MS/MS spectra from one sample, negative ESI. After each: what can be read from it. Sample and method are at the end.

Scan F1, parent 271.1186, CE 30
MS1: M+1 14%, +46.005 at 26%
59.014 473 C2H3O2-
87.009 269 C3H3O3- (C10H16O3 lost)
271.119 999 precursor
Call: The ion is C13H19O6-. Confidence 0.98. Retention time: 633 s.

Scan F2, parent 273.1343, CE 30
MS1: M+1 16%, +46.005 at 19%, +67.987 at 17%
59.014 771 C2H3O2-
87.009 581 C3H3O3- (C10H18O3 lost)
169.086 225
213.077 755 C10H13O5- (C3H8O lost)
273.135 999 precursor
Call: The ion is C13H21O6-. Confidence 1.00. Retention time: 636 s.

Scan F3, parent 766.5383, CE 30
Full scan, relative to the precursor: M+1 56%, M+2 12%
224.071 52 C14H10NO2-
277.217 999 C18H29O2-
278.224 49
281.249 386 C18H33O2-
675.549 45 C42H76O4P- (CHNO4 lost)
Call: Likely formula C43H78NO8P ([M-H]-, ion C43H77NO8P-). Class: Glycerophospholipids. Confidence 0.99. Retention time: 636 s.
Possible structures for C43H78NO8P [M-H]- (probability): CCC=CCC=CCC=CCCCCCCCC(=O)OCC(COP(=O)(O)OCCN(C)C)OC(=O)CCCCCCCCCC=CCCCCCC 0.18; something else 0.82

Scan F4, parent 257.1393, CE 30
57.035 231 C3H5O-
84.118 243
87.009 436 C3H3O3- (C10H18O2 lost)
97.066 342 C6H9O- (C7H12O4 lost)
153.092 380 C9H13O2- (C4H8O3 lost)
155.073 285
197.081 301 C10H13O4- (C3H8O lost)
213.113 491 C11H17O4- (C2H4O lost)
257.141 999 precursor
Call: The ion is C13H21O5-. Confidence 1.00. Retention time: 632 s.

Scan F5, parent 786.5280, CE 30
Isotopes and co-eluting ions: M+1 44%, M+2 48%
140.013 91
196.038 83 C5H11NO5P-
257.228 196 C19H29-
267.233 221 C17H31O2-
268.237 199
269.240 73
281.248 123 C18H33O2-
282.253 107
301.217 999 C20H29O2-
303.235 229
305.251 155
307.264 729 C20H35O2-
308.268 83
504.309 89 C25H47NO7P-
Call: The ion is C42H77NO10P-. Confidence 0.95. Retention time: 632 s.

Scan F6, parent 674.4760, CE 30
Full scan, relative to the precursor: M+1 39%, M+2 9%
140.012 51 C2H7NO4P-
227.202 365 C14H27O2-
267.233 999 C17H31O2-
268.237 40
674.478 75 precursor
Call: Level 3: PE 14:0_17:1 | C36H70NO8P | [M-H]-. Retention time: 633 s.

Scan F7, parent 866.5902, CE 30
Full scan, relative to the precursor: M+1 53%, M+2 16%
168.043 42 C4H11NO4P-
277.217 63 C18H29O2-
281.249 480 C18H33O2-
303.233 999 C20H31O2-
304.236 69
506.325 61 C25H49NO7P-
792.555 248 C45H79NO8P- (C3H6O2 lost)
793.559 45
Call: Fragments are those of a phosphatidylcholine. Mass fits PC 18:1_20:4, C46H82NO8P, as [M+CH3COO]-. Retention time: 633 s.

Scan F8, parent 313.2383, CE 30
59.014 999 C2H3O2-
91.022 468
112.855 165
157.088 169
313.237 909 precursor
Call: The ion is C18H33O4-. Confidence 0.91. Retention time: 634 s.

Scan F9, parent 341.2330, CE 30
59.014 750 C2H3O2-
87.009 347 C3H3O3-
93.023 361
341.234 999 precursor
Call: The ion is C19H33O5-. Confidence 0.91. Retention time: 632 s.

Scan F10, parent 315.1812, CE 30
59.014 999 C2H3O2-
87.009 289 C3H3O3-
92.917 138
143.071 172 C7H11O3- (C9H16O3 lost)
315.183 330 precursor
Call: The ion is C16H27O6-. Confidence 0.99. Retention time: 632 s.

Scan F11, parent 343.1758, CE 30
55.058 180
59.014 999 C2H3O2-
170.789 213
Call: The ion is C17H27O7-. Confidence 0.91. Retention time: 634 s.

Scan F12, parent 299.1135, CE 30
57.035 628 C3H5O-
59.014 999 C2H3O2-
87.009 880 C3H3O3-
110.080 397
Call: The ion is C14H19O7-. Confidence 0.92. Retention time: 632 s.

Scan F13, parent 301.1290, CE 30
59.014 999 C2H3O2-
87.009 334 C3H3O3-
87.046 385 C4H7O2-
191.776 214
301.129 358 precursor
Call: The ion is C14H21O7-. Confidence 0.92. Retention time: 633 s.

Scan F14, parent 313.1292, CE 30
59.014 999 C2H3O2-
87.009 338 C3H3O3-
91.022 790
202.915 212
255.198 313
Call: The ion is C15H21O7-. Another ion of the same compound would help confirm this. Confidence 0.95. Retention time: 632 s.

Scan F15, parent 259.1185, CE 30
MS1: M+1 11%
57.035 192 C3H5O-
59.014 445 C2H3O2-
87.009 999 C3H3O3- (C9H16O3 lost)
99.045 164 C5H7O2- (C7H12O4 lost)
111.082 166 C7H11O- (C5H8O5 lost)
191.108 132
259.119 999 precursor
Call: The ion is C12H19O6-. Confidence 1.00. Retention time: 635 s.

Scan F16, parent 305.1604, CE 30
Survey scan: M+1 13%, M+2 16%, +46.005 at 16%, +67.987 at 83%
57.900 251
59.014 999 C2H3O2-
97.066 246 C6H9O-
113.061 254 C6H9O2- (C8H16O5 lost)
Call: The ion is C14H25O7-. Confidence 0.97. Retention time: 633 s.

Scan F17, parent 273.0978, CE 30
57.035 203 C3H5O-
59.014 999 C2H3O2-
87.009 497 C3H3O3- (C9H14O4 lost)
109.018 240
159.129 191
188.132 230
213.078 887 C10H13O5- (C2H4O2 lost)
273.098 506 precursor
Call: The ion is C12H17O7-. Confidence 0.99. Retention time: 633 s.

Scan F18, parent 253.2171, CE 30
50.010 137
89.078 116
126.952 120
157.817 130
209.154 966 C13H21O2- (C3H8 lost)
253.216 999 precursor
Call: The ion is C16H29O2-. May be an in-source fragment. Confidence 0.99. Retention time: 633 s.

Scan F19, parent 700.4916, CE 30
137.100 80
196.037 88
239.202 463 C15H27O2-
241.218 118 C15H29O2-
251.202 999 C16H27O2-
269.248 333 C17H33O2-
279.234 325 C18H31O2-
281.250 163
419.011 72
700.500 165 precursor
Call: Likely formula C38H72NO8P ([M-H]-, ion C38H71NO8P-). Confidence 0.95. Retention time: 633 s.

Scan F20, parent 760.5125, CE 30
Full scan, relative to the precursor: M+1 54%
255.234 268 C16H31O2-
267.233 999 C17H31O2-
279.234 181 C18H31O2-
349.027 135
410.501 159
760.523 216 precursor
Call: The ion is C40H75NO10P-. Confidence 0.92. Retention time: 633 s.

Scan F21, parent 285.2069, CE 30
59.014 789 C2H3O2-
87.009 443 C3H3O3- (C13H26O lost)
94.923 207
127.154 196
195.150 199
216.257 166
267.197 263 C16H27O3- (H2O lost)
285.207 999 precursor
Call: The ion is C16H29O4-. Confidence 1.00. Retention time: 632 s.

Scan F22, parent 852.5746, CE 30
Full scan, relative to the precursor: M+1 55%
168.043 46 C4H11NO4P-
257.227 159 C19H29-
269.248 546 C17H33O2-
301.217 999 C20H29O2-
302.221 55
494.325 108 C24H49NO7P-
778.539 241 C44H77NO8P- (C3H6O2 lost)
779.547 44
Call: Lipid: PC 17:0_20:5 (C45H80NO8P, [M+CH3COO]-). Retention time: 635 s.

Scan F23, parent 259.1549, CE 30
57.035 225 C3H5O-
59.014 621 C2H3O2-
87.009 999 C3H3O3- (C10H20O2 lost)
95.051 139 C6H7O- (C7H16O4 lost)
111.082 164 C7H11O- (C6H12O4 lost)
127.040 119 C6H7O3- (C7H16O2 lost)
143.071 166 C7H11O3- (C6H12O2 lost)
259.156 448 precursor
Call: The ion is C13H23O5-. Confidence 1.00. Retention time: 632 s.

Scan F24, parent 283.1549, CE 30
83.050 706 C5H7O-
99.045 585 C5H7O2- (C10H16O3 lost)
168.105 681
283.157 999 precursor
Call: The ion is C15H23O5-. Confidence 0.92. Retention time: 634 s.

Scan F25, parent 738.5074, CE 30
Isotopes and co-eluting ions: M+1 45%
140.013 54
277.217 999 C18H29O2-
278.220 47
279.233 209 C18H31O2-
281.249 505 C18H33O2-
305.250 52
478.293 45 C23H45NO7P-
738.508 112 precursor
Call: Lipid: PE 36:4 (C41H74NO8P, [M-H]-). Retention time: 633 s.

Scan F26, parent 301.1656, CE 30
59.014 999 C2H3O2-
87.009 266 C3H3O3-
112.956 209
131.020 171
231.035 214
301.166 608 precursor
Call: The ion is C15H25O6-. Confidence 0.93. Retention time: 635 s.

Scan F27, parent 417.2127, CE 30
50.011 117
59.014 999 C2H3O2-
87.009 155 C3H3O3-
113.061 170 C6H9O2-
227.261 125
396.996 133
Call: The ion is C20H33O9-. Confidence 0.97. Retention time: 633 s.

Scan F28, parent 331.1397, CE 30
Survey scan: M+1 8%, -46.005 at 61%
59.014 999 C2H3O2-
69.057 91
87.009 156 C3H3O3-
113.061 79 C6H9O2-
114.116 71
271.120 130
289.232 70
Call: The ion is C15H23O8-. Confidence 0.99. Retention time: 632 s.

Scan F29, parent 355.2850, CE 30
59.014 999 C2H3O2-
73.030 859 C3H5O2-
87.009 536 C3H3O3-
266.057 752
266.848 620
355.287 677 precursor
Call: The ion is C21H39O4-. Confidence 0.94. Retention time: 634 s.

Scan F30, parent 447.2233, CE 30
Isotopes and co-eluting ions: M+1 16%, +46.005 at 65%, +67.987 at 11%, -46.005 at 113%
59.014 999 C2H3O2-
97.065 349 C6H9O-
99.045 381 C5H7O2-
139.023 271
197.925 282
261.088 284
Call: The ion is C21H35O10-. Confidence 0.95. Retention time: 634 s.

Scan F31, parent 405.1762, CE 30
59.014 999 C2H3O2-
99.045 201 C5H7O2-
131.973 219
191.909 166
Call: The ion is C18H29O10-. Confidence 0.96. Retention time: 635 s.

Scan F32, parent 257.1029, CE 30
57.035 415 C3H5O-
59.014 521 C2H3O2- (C10H14O4 lost)
87.009 433 C3H3O3- (C9H14O3 lost)
97.066 455 C6H9O- (C6H8O5 lost)
137.060 339 C8H9O2- (C4H8O4 lost)
153.092 712 C9H13O2- (C3H4O4 lost)
155.071 368 C8H11O3- (C4H6O3 lost)
195.101 316
257.103 999 precursor
Call: The ion is C12H17O6-. Confidence 0.99. Retention time: 635 s.

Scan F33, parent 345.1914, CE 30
52.896 114
57.034 136 C3H5O-
59.014 999 C2H3O2-
87.009 172 C3H3O3-
99.046 111 C5H7O2-
104.979 138
152.000 105
222.967 121
Call: The ion is C17H29O7-. Confidence 0.98. Retention time: 632 s.

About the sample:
Organism or sample type: Caenorhabditis elegans
Instrument: Thermo Orbitrap ID-X Tribrid
Sample metadata: medium: NGM plates with OP50, 51 mM NaCl; time: day 1 adult; method: negative mode lipidomics, C18; material: whole worms (day 1 adults); genotype: wild type; chromatography: Reversed phase; Thermo Accucore Vanquish C18+ UHPLC (100 x 2.1mm, 1.5um)
Project: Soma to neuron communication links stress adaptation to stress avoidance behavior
